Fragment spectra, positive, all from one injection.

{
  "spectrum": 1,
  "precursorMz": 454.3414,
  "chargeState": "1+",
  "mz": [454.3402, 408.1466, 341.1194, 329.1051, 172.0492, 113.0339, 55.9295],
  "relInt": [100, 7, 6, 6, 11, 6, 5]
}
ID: Unassigned. tR 8.5 min.

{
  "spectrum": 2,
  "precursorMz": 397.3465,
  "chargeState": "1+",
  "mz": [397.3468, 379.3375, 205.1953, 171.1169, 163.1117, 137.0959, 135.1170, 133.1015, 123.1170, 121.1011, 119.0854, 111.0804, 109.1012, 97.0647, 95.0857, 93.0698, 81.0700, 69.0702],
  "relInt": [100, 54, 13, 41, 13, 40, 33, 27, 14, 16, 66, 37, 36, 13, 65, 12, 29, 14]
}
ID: Ion formula C28H45O+; adduct and structure open. Likely class: Steroids and steroid derivatives. Confidence 1.00. tR 8.7 min.
Peak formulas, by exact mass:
m/z 69.0702 C5H9+
m/z 81.0700 C6H9+
m/z 93.0698 C7H9+
m/z 95.0857 C7H11+
m/z 97.0647 C6H9O+
m/z 109.1012 C8H13+
m/z 111.0804 C7H11O+
m/z 119.0854 C9H11+
m/z 121.1011 C9H13+
m/z 123.1170 C9H15+
m/z 133.1015 C10H13+
m/z 135.1170 C10H15+
m/z 137.0959 C9H13O+
m/z 163.1117 C11H15O+
m/z 171.1169 C13H15+
m/z 205.1953 C15H25+ loss of C13H20O
m/z 379.3375 C28H43+ loss of H2O
m/z 397.3468 precursor

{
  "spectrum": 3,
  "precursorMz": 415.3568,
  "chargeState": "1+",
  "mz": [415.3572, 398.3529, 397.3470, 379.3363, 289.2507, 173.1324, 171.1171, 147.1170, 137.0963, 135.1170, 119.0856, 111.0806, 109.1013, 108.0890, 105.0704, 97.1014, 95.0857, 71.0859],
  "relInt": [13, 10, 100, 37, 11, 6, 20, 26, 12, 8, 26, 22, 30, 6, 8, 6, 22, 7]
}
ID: Ion formula C28H47O2+; adduct and structure open. Confidence 1.00. tR 8.7 min.
Peak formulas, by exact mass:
m/z 71.0859 C5H11+
m/z 95.0857 C7H11+
m/z 97.1014 C7H13+
m/z 105.0704 C8H9+
m/z 109.1013 C8H13+
m/z 111.0806 C7H11O+
m/z 119.0856 C9H11+
m/z 135.1170 C10H15+
m/z 137.0963 C9H13O+
m/z 147.1170 C11H15+
m/z 171.1171 C13H15+
m/z 173.1324 C13H17+
m/z 379.3363 C28H43+ loss of 2 H2O
m/z 397.3470 C28H45O+ loss of H2O
m/z 415.3572 precursor

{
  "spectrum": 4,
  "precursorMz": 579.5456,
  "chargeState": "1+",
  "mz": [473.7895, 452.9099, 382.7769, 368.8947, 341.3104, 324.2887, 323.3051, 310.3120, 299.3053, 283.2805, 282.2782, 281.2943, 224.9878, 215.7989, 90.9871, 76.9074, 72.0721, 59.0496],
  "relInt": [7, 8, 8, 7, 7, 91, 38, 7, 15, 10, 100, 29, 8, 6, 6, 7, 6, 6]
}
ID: Likely formula C36H70N2O3 ([M+H]+, ion C36H71N2O3+). Likely class: Fatty Acyls. Confidence 0.94. tR 9.7 min.
Peak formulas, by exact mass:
m/z 59.0496 C3H7O+
m/z 281.2943 C18H37N2+
m/z 282.2782 C18H36NO+
m/z 299.3053 C18H39N2O+
m/z 323.3051 C20H39N2O+
m/z 324.2887 C20H38NO2+
Ranked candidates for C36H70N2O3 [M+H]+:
CCCCCCCCCCCCCCCC(=O)NCCN(C(C)=O)C(=O)CCCCCCCCCCCCCCC (in silico) (22%)
other (78%)

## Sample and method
Source: Rattus
MS platform: Q Exactive
Preparation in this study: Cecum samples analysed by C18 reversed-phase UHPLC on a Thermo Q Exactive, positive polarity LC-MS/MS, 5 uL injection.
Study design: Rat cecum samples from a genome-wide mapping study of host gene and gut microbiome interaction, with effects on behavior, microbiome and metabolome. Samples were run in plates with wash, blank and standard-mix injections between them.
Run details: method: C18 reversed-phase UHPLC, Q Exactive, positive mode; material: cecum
Project: SEED - Rat Cecum
Tags: SEED, CMI, rat, cecum
